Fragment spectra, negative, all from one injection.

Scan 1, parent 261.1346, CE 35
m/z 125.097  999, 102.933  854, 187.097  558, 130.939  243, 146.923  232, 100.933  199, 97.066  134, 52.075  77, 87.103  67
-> The ion is C12H21O6-. Likely class: Hydroxy acids and derivatives. RT 8.2 min.
Peak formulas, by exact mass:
187.097 = C9H15O4- (loss of C3H6O2)
125.097 = C8H13O- (loss of C4H8O5)
97.066 = C6H9O- (loss of C6H12O5)

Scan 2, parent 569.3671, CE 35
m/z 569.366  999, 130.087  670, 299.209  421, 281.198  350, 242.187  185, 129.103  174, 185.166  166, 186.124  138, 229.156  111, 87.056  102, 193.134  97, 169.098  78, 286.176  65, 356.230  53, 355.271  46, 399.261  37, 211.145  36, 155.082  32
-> Ion C27H49N6O7-, likely [M-H]- of C27H50N6O7; structure open. RT 8.3 min.
Peak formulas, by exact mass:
569.366 = C27H49N6O7- (precursor)
399.261 = C19H35N4O5- (loss of C8H14N2O2)
356.230 = C16H30N5O4-
355.271 = C18H35N4O3-
299.209 = C14H27N4O3-
286.176 = C13H24N3O4-
281.198 = C14H25N4O2-
242.187 = C12H24N3O2-
229.156 = C11H21N2O3-
211.145 = C11H19N2O2-
193.134 = C11H17N2O-
186.124 = C8H16N3O2-
185.166 = C10H21N2O-
169.098 = C8H13N2O2-
155.082 = C7H11N2O2-
130.087 = C6H12NO2-
129.103 = C6H13N2O-
87.056 = C3H7N2O-

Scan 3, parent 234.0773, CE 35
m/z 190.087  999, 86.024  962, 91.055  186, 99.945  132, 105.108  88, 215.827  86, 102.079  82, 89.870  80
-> Ion C12H12NO4-, likely [M-H]- of C12H13NO4; structure open. Likely class: Carboxylic acids and derivatives. RT 8.3 min.
Peak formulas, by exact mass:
190.087 = C11H12NO2- (loss of CO2)
91.055 = C7H7- (loss of C5H5NO4)
86.024 = C3H4NO2- (loss of C9H8O2)
Structure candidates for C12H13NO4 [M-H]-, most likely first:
2-(2-oxopropanoylamino)-3-phenylpropanoic acid, CC(=O)C(=O)NC(Cc1ccccc1)C(=O)O (0.29)
2-[[(2S)-oxirane-2-carbonyl]amino]-3-phenylpropanoic acid, O=C(O)C(Cc1ccccc1)NC(=O)C1CO1 (0.05)
2-(2-carboxyethylideneamino)-3-phenylpropanoic acid, O=C(O)CC=NC(Cc1ccccc1)C(=O)O (0.04)
something else (0.62)

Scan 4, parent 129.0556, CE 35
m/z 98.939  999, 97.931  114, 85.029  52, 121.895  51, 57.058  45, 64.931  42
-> Not annotated. RT 8.3 min.

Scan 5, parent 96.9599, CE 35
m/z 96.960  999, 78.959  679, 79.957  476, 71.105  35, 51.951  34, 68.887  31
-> Unknown. RT 8.6 min.

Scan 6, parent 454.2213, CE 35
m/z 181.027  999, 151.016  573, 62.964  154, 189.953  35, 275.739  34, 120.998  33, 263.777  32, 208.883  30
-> Ion C19H37NO9P-; neutral C19H38NO9P, RDBE 2; structure open. RT 8.8 min.
Peak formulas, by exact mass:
181.027 = C5H10O5P-
151.016 = C4H8O4P-

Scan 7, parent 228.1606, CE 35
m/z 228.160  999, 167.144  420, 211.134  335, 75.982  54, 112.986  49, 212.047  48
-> The ion is C12H22NO3-. RT 9.0 min.
Peak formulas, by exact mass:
228.160 = C12H22NO3- (precursor)
211.134 = C12H19O3- (loss of NH3)
167.144 = C11H19O- (loss of CH3NO2)

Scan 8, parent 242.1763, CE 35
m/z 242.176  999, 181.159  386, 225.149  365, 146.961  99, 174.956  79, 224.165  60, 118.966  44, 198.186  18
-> The ion is C13H24NO3-. Likely class: Fatty Acyls. RT 9.2 min.
Peak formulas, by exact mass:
242.176 = C13H24NO3- (precursor)
225.149 = C13H21O3- (loss of NH3)
224.165 = C13H22NO2- (loss of H2O)
198.186 = C12H24NO- (loss of CO2)
181.159 = C12H21O- (loss of CH3NO2)

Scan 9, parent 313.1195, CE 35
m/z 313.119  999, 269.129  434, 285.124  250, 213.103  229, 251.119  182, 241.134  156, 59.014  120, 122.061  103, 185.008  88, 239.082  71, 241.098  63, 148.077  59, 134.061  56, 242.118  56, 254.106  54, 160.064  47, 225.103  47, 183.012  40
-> The ion is C17H17N2O4-. RT 9.2 min.
Peak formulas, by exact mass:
313.119 = C17H17N2O4- (precursor)
285.124 = C16H17N2O3- (loss of CO)
269.129 = C16H17N2O2- (loss of CO2)
254.106 = C15H14N2O2-•
251.119 = C16H15N2O- (loss of CH2O3)
242.118 = C15H16NO2- (loss of C2HNO2)
241.134 = C15H17N2O- (loss of C2O3)
241.098 = C14H13N2O2- (loss of C3H4O2)
239.082 = C14H11N2O2- (loss of C3H6O2)
225.103 = C14H13N2O- (loss of C3H4O3)
213.103 = C13H13N2O- (loss of C4H4O3)
160.064 = C9H8N2O-•
148.077 = C9H10NO- (loss of C8H7NO3)
134.061 = C8H8NO- (loss of C9H9NO3)
122.061 = C7H8NO- (loss of C10H9NO3)
59.014 = C2H3O2-

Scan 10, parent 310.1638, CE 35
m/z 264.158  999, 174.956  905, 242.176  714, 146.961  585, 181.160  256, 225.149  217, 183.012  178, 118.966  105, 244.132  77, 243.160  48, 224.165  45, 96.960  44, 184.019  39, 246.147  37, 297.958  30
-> Unassigned. RT 9.3 min.

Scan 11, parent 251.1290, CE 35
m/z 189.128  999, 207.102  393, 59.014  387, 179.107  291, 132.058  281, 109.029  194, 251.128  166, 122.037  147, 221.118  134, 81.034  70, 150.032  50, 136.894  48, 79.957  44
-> The ion is C14H19O4-. RT 9.3 min.
Peak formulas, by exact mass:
251.128 = C14H19O4- (precursor)
221.118 = C13H17O3- (loss of CH2O)
207.102 = C12H15O3- (loss of C2H4O)
189.128 = C13H17O- (loss of CH2O3)
179.107 = C11H15O2- (loss of C3H4O2)
132.058 = C9H8O-•
122.037 = C7H6O2-•
109.029 = C6H5O2- (loss of C8H14O2)
81.034 = C5H5O- (loss of C9H14O3)
59.014 = C2H3O2- (loss of C12H16O2)

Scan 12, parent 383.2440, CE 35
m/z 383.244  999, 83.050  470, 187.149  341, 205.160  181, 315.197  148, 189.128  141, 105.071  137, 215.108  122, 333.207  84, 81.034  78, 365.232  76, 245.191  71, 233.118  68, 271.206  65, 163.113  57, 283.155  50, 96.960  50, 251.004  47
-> Ion C21H35O6-, likely [M-H]- of C21H36O6; structure open. Likely class: Fatty Acyls. RT 9.3 min.
Peak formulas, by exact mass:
383.244 = C21H35O6- (precursor)
365.232 = C21H33O5- (loss of H2O)
333.207 = C20H29O4- (loss of CH6O2)
315.197 = C20H27O3- (loss of CH8O3)
283.155 = C15H23O5- (loss of C6H12O)
271.206 = C19H27O- (loss of C2H8O5)
245.191 = C17H25O- (loss of C4H10O5)
205.160 = C14H21O- (loss of C7H14O5)
189.128 = C13H17O- (loss of C8H18O5)
187.149 = C14H19- (loss of C7H16O6)
163.113 = C11H15O-
105.071 = C8H9-
83.050 = C5H7O-
81.034 = C5H5O-

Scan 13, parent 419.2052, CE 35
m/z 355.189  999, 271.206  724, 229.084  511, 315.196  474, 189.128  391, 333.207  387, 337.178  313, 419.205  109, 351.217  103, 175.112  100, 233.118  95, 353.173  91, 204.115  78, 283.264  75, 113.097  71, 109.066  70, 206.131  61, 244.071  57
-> The ion is C21H32NaO7-. Another ion of the same compound would help confirm this. RT 9.4 min.
Peak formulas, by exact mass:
419.205 = C21H32NaO7- (precursor)
355.189 = C20H28NaO4- (loss of CH2O2 + H2O)
351.217 = C20H31O5- (loss of CHNaO2)
333.207 = C20H29O4- (loss of CH3NaO3)
315.196 = C20H27O3- (loss of CH5NaO4)
271.206 = C19H27O- (loss of C2H5NaO6)
233.118 = C14H17O3- (loss of C7H15NaO4)
229.084 = C12H14NaO3- (loss of C9H18O4)
189.128 = C13H17O-
175.112 = C12H15O-
113.097 = C7H13O-
109.066 = C7H9O-

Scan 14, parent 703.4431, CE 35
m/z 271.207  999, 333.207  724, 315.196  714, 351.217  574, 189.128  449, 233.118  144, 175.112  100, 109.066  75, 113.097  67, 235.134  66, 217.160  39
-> The ion is C40H63O10-. Likely class: Fatty Acyls. RT 9.4 min.
Peak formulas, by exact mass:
351.217 = C20H31O5-
333.207 = C20H29O4-
315.196 = C20H27O3-
271.207 = C19H27O-
235.134 = C14H19O3-
233.118 = C14H17O3-
189.128 = C13H17O-
175.112 = C12H15O-
113.097 = C7H13O-
109.066 = C7H9O-

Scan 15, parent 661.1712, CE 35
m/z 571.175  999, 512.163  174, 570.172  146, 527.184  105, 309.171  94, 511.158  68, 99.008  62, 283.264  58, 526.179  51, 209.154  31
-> Unassigned. RT 9.4 min.

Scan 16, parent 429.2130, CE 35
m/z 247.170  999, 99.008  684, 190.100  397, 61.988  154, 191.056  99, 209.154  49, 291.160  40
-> Ion formula probably C21H33O9-. RT 9.5 min.
Peak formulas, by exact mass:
291.160 = C17H23O4- (loss of C4H10O5)
247.170 = C16H23O2- (loss of C5H10O7)
209.154 = C13H21O2-
191.056 = C7H11O6-
190.100 = C12H14O2-•
99.008 = C4H3O3-

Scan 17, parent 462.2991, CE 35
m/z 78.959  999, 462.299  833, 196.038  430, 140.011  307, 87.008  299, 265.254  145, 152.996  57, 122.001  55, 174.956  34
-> Ion C23H45NO6P-, likely [M-H]- of C23H46NO6P; structure open. Likely class: Glycerophospholipids. RT 9.5 min.
Peak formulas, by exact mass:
462.299 = C23H45NO6P- (precursor)
265.254 = C18H33O- (loss of C5H12NO5P)
196.038 = C5H11NO5P-
152.996 = C3H6O5P-
140.011 = C2H7NO4P-
122.001 = C2H5NO3P-
87.008 = C3H3O3-
78.959 = O3P-

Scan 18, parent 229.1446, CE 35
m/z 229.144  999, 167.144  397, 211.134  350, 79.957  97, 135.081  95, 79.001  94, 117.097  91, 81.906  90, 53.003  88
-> The ion is C12H21O4-. Likely class: Fatty Acyls. RT 9.5 min.
Peak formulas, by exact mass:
229.144 = C12H21O4- (precursor)
211.134 = C12H19O3- (loss of H2O)
167.144 = C11H19O- (loss of CH2O3)
135.081 = C9H11O- (loss of C3H10O3)
53.003 = C3HO- (loss of C9H20O3)

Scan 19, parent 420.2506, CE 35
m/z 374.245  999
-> The ion is C22H34N3O5-. Likely class: Benzene and substituted derivatives. RT 9.5 min.
Peak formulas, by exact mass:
374.245 = C21H32N3O3- (loss of CH2O2)

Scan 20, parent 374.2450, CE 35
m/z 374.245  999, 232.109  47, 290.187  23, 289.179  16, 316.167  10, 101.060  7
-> The ion is C21H32N3O3-. Likely class: Benzene and substituted derivatives. RT 9.5 min.
Peak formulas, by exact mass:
374.245 = C21H32N3O3- (precursor)
316.167 = C17H22N3O3- (loss of C4H10)
290.187 = C16H24N3O2- (loss of C5H8O)
289.179 = C18H25O3- (loss of C3H7N3)
232.109 = C12H14N3O2- (loss of C9H18O)
101.060 = C5H9O2-

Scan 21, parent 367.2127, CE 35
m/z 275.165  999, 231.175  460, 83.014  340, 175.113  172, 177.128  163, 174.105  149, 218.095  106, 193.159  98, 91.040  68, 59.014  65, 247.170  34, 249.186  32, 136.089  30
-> Ion C20H31O6-, likely [M-H]- of C20H32O6; structure open. RT 9.5 min.
Peak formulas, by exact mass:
275.165 = C17H23O3- (loss of C3H8O3)
231.175 = C16H23O- (loss of C4H8O5)
218.095 = C13H14O3-•
193.159 = C13H21O- (loss of C7H10O5)
177.128 = C12H17O- (loss of C8H14O5)
175.113 = C12H15O- (loss of C8H16O5)
174.105 = C12H14O-•
91.040 = C3H7O3-
83.014 = C4H3O2-
59.014 = C2H3O2-

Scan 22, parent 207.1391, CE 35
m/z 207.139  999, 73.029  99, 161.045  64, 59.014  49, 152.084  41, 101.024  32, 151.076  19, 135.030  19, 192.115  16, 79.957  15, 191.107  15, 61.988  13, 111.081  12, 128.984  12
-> The ion is C13H19O2-. RT 9.5 min.
Peak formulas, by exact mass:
207.139 = C13H19O2- (precursor)
192.115 = C12H16O2-•
191.107 = C12H15O2- (loss of CH4)
152.084 = C9H12O2-•
151.076 = C9H11O2- (loss of C4H8)
111.081 = C7H11O- (loss of C6H8O)
73.029 = C3H5O2- (loss of C10H14)
59.014 = C2H3O2- (loss of C11H16)

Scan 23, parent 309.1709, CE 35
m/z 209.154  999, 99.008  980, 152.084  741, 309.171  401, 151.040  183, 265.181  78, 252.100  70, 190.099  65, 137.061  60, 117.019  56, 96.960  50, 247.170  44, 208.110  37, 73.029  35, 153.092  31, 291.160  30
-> The ion is C17H25O5-. RT 9.6 min.
Peak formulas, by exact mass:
309.171 = C17H25O5- (precursor)
265.181 = C16H25O3- (loss of CO2)
247.170 = C16H23O2- (loss of CH2O3)
209.154 = C13H21O2- (loss of C4H4O3)
152.084 = C9H12O2-•
151.040 = C8H7O3- (loss of C9H18O2)
137.061 = C8H9O2- (loss of C9H16O3)
117.019 = C4H5O4- (loss of C13H20O)
99.008 = C4H3O3-

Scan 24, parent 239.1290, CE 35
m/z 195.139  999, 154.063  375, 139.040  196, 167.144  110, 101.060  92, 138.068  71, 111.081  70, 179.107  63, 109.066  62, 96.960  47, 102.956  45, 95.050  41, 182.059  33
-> Ion C13H19O4-, likely [M-H]- of C13H20O4; structure open. RT 9.6 min.
Peak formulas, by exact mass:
195.139 = C12H19O2- (loss of CO2)
179.107 = C11H15O2- (loss of C2H4O2)
167.144 = C11H19O- (loss of C2O3)
154.063 = C8H10O3-•
139.040 = C7H7O3- (loss of C6H12O)
111.081 = C7H11O- (loss of C6H8O3)
109.066 = C7H9O- (loss of C6H10O3)
101.060 = C5H9O2- (loss of C8H10O2)
95.050 = C6H7O- (loss of C7H12O3)
Structure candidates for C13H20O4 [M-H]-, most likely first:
CC(C)CC(=O)C1=C(O)C(CC(C)C)OC1=O (0.07)
CC(C)(C)C(=O)C1(O)OC(=O)C=C1C(C)(C)C (in silico) (0.07)
something else (0.86)

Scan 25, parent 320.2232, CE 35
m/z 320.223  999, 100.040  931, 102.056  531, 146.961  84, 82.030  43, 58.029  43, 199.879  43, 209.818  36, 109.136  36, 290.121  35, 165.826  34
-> Ion C19H30NO3-, likely [M-H]- of C19H31NO3; structure open. RT 9.7 min.
Peak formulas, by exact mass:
320.223 = C19H30NO3- (precursor)
102.056 = C4H8NO2-
100.040 = C4H6NO2-
82.030 = C4H4NO-
58.029 = C2H4NO-
Structure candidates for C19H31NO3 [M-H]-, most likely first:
CC(C)(C)c1cc(CCC(=O)NCCO)cc(C(C)(C)C)c1O (0.49)
something else (0.51)

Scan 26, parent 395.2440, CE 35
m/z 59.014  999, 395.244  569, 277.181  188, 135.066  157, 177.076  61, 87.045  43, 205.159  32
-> The ion is C22H35O6-. RT 9.7 min.
Peak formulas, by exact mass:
395.244 = C22H35O6- (precursor)
277.181 = C17H25O3- (loss of C5H10O3)
177.076 = C7H13O5-
135.066 = C5H11O4-
87.045 = C4H7O2-
59.014 = C2H3O2-

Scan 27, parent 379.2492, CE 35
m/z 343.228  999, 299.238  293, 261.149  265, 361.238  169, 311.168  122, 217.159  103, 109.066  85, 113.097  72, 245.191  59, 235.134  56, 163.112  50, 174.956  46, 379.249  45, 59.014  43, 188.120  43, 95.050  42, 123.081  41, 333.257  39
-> C22H36O5, seen as [M-H]-. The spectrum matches 1a,1b-dihomo-PGE2 (LMFA03010155), CCCCCC(O)C=CC1C(O)CC(=O)C1CC=CCCCCCC(=O)O (MSI level 2). RT 9.7 min.
Peak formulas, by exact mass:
379.249 = C22H35O5- (precursor)
361.238 = C22H33O4- (loss of H2O)
343.228 = C22H31O3- (loss of 2 H2O)
299.238 = C21H31O- (loss of CH4O4)
261.149 = C16H21O3- (loss of C6H14O2)
245.191 = C17H25O- (loss of C5H10O4)
235.134 = C14H19O3- (loss of C8H16O2)
217.159 = C15H21O- (loss of C7H14O4)
163.112 = C11H15O-
123.081 = C8H11O-
113.097 = C7H13O-
109.066 = C7H9O-
95.050 = C6H7O-
59.014 = C2H3O2- acetate or sugar cross-ring ion

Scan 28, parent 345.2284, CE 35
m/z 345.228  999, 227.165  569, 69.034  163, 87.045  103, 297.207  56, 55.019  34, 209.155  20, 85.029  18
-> Ion C18H33O6-, likely [M-H]- of C18H34O6; structure open. RT 9.7 min.
Peak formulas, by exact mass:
345.228 = C18H33O6- (precursor)
297.207 = C17H29O4- (loss of CH4O2)
227.165 = C13H23O3- (loss of C5H10O3)
87.045 = C4H7O2-
69.034 = C4H5O-
55.019 = C3H3O-
Structure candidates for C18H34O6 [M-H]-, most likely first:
OCC1COC(CCCCCCCCC2OCC(CO)CO2)OC1 (0.15)
something else (0.85)

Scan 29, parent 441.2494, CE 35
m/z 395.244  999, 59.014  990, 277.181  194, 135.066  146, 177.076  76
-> The ion is C23H37O8-. RT 9.7 min.
Peak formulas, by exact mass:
395.244 = C22H35O6- (loss of CH2O2)
277.181 = C17H25O3- (loss of C6H12O5)
177.076 = C7H13O5-
135.066 = C5H11O4-
59.014 = C2H3O2-

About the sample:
Species: Homo sapiens
MS platform: Thermo Fusion Tribrid Orbitrap
Study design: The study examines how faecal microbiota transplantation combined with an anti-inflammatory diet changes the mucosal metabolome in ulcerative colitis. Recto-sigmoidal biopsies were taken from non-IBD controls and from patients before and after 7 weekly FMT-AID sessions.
Clinical group: ulcerative colitis
Treatment: before FMT-AID
Material: colon biopsy
Run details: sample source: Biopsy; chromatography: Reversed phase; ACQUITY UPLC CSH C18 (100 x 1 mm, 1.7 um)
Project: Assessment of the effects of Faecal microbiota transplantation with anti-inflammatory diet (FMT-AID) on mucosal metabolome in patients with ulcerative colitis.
